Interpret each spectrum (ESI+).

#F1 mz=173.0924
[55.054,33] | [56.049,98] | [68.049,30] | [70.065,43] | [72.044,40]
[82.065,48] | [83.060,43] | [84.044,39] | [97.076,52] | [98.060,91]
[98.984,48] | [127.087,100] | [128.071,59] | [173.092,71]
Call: The ion is C7H13N2O3+. Confidence 0.98. tR 0.8 min.
Peak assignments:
  173.092 = C7H13N2O3+ (precursor)
  128.071 = C6H10NO2+ (CH3NO lost)
  127.087 = C6H11N2O+ (CH2O2 lost)
  98.060 = C5H8NO+ (C2H5NO2 lost)
  97.076 = C5H9N2+ (C2H4O3 lost)
  84.044 = C4H6NO+ (C3H7NO2 lost)
  83.060 = C4H7N2+ (C3H6O3 lost)
  82.065 = C5H8N+ (C2H5NO3 lost)
  72.044 = C3H6NO+ (C4H7NO2 lost)
  70.065 = C4H8N+ (C3H5NO3 lost)
  68.049 = C4H6N+ (C3H7NO3 lost)
  56.049 = C3H6N+ (C4H7NO3 lost)
  55.054 = C4H7+ (C3H6N2O3 lost)

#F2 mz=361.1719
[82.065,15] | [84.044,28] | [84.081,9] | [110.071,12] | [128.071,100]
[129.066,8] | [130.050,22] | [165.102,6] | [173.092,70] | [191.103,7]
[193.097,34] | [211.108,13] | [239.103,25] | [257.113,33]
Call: C14H25N4O7+; most likely C14H24N4O7 as [M+H]+. No structure assigned. Class: Carboxylic acids and derivatives. Confidence 0.86. tR 0.8 min.
Peak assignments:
  257.113 = C11H17N2O5+ (C3H8N2O2 lost)
  239.103 = C11H15N2O4+ (C3H10N2O3 lost)
  211.108 = C10H15N2O3+ (C4H10N2O4 lost)
  193.097 = C10H13N2O2+ (C4H12N2O5 lost)
  191.103 = C7H15N2O4+ (C7H10N2O3 lost)
  173.092 = C7H13N2O3+ (C7H12N2O4 lost)
  165.102 = C9H13N2O+ (C5H12N2O6 lost)
  130.050 = C5H8NO3+
  129.066 = C5H9N2O2+
  128.071 = C6H10NO2+
  110.071 = C5H8N3+
  84.081 = C5H10N+
  84.044 = C4H6NO+
  82.065 = C5H8N+

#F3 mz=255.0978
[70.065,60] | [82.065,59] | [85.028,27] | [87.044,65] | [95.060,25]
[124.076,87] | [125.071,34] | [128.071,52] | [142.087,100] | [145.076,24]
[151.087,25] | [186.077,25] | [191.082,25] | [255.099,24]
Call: Tentative composition C11H15N2O5+. Confidence 0.88. tR 0.9 min.
Peak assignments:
  255.099 = C11H15N2O5+ (precursor)
  191.082 = C10H11N2O2+ (CH2O2 + H2O lost)
  186.077 = C8H12NO4+ (C3H3NO lost)
  151.087 = C8H11N2O+ (C3H4O4 lost)
  145.076 = C9H9N2+ (C2H6O5 lost)
  142.087 = C7H12NO2+ (C4H3NO3 lost)
  128.071 = C6H10NO2+ (C5H5NO3 lost)
  125.071 = C6H9N2O+ (C5H6O4 lost)
  124.076 = C7H10NO+ (C4H5NO4 lost)
  95.060 = C5H7N2+ (C6H8O5 lost)
  87.044 = C4H7O2+ (C7H8N2O3 lost)
  85.028 = C4H5O2+ (C7H10N2O3 lost)
  82.065 = C5H8N+ (C6H7NO5 lost)
  70.065 = C4H8N+ (C7H7NO5 lost)

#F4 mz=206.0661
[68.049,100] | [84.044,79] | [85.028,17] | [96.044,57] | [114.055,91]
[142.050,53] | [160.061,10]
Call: C7H12NO6+; most likely C7H11NO6 as [M+H]+. No structure assigned. Class: Carboxylic acids and derivatives. Confidence 1.00. tR 0.8 min.
Chance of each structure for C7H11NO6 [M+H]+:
  2-(carboxymethylamino)pentanedioic acid, O=C(O)CCC(NCC(=O)O)C(=O)O (0.49)
  other (0.51)
Peak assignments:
  160.061 = C6H10NO4+ (CH2O2 lost)
  142.050 = C6H8NO3+ (CH2O2 + H2O lost)
  114.055 = C5H8NO2+ (C2H4O4 lost)
  96.044 = C5H6NO+ (C2H6O5 lost)
  85.028 = C4H5O2+ (C3H7NO4 lost)
  84.044 = C4H6NO+ (C3H6O5 lost)
  68.049 = C4H6N+ (C3H6O6 lost)

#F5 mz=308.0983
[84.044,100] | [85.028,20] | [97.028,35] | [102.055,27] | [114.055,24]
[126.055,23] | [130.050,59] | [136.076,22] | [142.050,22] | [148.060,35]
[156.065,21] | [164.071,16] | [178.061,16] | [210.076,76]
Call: The ion is C11H18NO9+. Class: Carboxylic acids and derivatives. Confidence 0.99. tR 0.9 min.
Peak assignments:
  210.076 = C10H12NO4+ (CH6O5 lost)
  178.061 = C10H10O3+•
  164.071 = C9H10NO2+ (C2H8O7 lost)
  156.065 = C7H10NO3+ (C4H8O6 lost)
  148.060 = C5H10NO4+ (C6H8O5 lost)
  142.050 = C6H8NO3+ (C5H10O6 lost)
  136.076 = C8H10NO+ (C3H8O8 lost)
  130.050 = C5H8NO3+ (C6H10O6 lost)
  126.055 = C6H8NO2+ (C5H10O7 lost)
  114.055 = C5H8NO2+ (C6H10O7 lost)
  102.055 = C4H8NO2+
  97.028 = C5H5O2+
  85.028 = C4H5O2+
  84.044 = C4H6NO+

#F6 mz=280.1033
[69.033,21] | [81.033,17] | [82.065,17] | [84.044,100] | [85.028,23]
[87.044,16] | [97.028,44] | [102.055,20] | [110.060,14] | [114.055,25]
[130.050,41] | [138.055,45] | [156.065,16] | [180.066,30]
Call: C10H18NO8+; most likely C10H17NO8 as [M+H]+. No structure assigned. Class: Carboxylic acids and derivatives. Confidence 0.97. tR 0.8 min.
Peak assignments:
  180.066 = C9H10NO3+ (CH8O5 lost)
  156.065 = C7H10NO3+ (C3H8O5 lost)
  138.055 = C7H8NO2+ (C3H10O6 lost)
  130.050 = C5H8NO3+ (C5H10O5 lost)
  114.055 = C5H8NO2+ (C5H10O6 lost)
  110.060 = C6H8NO+ (C4H10O7 lost)
  102.055 = C4H8NO2+ (C6H10O6 lost)
  97.028 = C5H5O2+ (C5H13NO6 lost)
  87.044 = C4H7O2+ (C6H11NO6 lost)
  85.028 = C4H5O2+ (C6H13NO6 lost)
  84.044 = C4H6NO+ (C6H12O7 lost)
  82.065 = C5H8N+ (C5H10O8 lost)
  81.033 = C5H5O+ (C5H13NO7 lost)
  69.033 = C4H5O+

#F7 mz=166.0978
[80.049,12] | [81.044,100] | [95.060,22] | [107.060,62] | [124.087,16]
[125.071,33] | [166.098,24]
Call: The ion is C8H12N3O+. Confidence 1.00. tR 0.8 min.
Peak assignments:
  166.098 = C8H12N3O+ (precursor)
  125.071 = C6H9N2O+ (C2H3N lost)
  124.087 = C6H10N3+ (C2H2O lost)
  107.060 = C6H7N2+ (C2H5NO lost)
  95.060 = C5H7N2+ (C3H5NO lost)
  81.044 = C4H5N2+ (C4H7NO lost)
  80.049 = C5H6N+ (C3H6N2O lost)

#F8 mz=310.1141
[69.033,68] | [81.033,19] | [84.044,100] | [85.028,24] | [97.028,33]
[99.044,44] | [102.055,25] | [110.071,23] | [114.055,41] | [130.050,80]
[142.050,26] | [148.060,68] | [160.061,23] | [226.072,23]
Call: C11H20NO9+; most likely C11H19NO9 as [M+H]+. No structure assigned. Class: Carboxylic acids and derivatives. Confidence 0.99. tR 0.8 min.
Chance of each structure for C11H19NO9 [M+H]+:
  O=C(O)CCC(NCC(=O)C(O)C(O)C(O)CO)C(=O)O (0.35)
  other (0.65)
Peak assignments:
  226.072 = C10H12NO5+ (CH8O4 lost)
  160.061 = C6H10NO4+ (C5H10O5 lost)
  148.060 = C5H10NO4+ (C6H10O5 lost)
  142.050 = C6H8NO3+ (C5H12O6 lost)
  130.050 = C5H8NO3+ (C6H12O6 lost)
  114.055 = C5H8NO2+ (C6H12O7 lost)
  102.055 = C4H8NO2+
  99.044 = C5H7O2+
  97.028 = C5H5O2+
  85.028 = C4H5O2+
  84.044 = C4H6NO+
  81.033 = C5H5O+
  69.033 = C4H5O+

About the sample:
Species: Amycolatopsis japonicum
MS platform: Orbitrap ID-X
Study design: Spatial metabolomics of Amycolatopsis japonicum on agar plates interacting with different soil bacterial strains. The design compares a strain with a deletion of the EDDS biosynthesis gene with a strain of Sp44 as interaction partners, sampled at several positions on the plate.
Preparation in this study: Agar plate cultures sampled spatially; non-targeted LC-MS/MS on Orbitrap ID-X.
Genotype: EDDS gene deletion mutant
Setting: agar plate
Title: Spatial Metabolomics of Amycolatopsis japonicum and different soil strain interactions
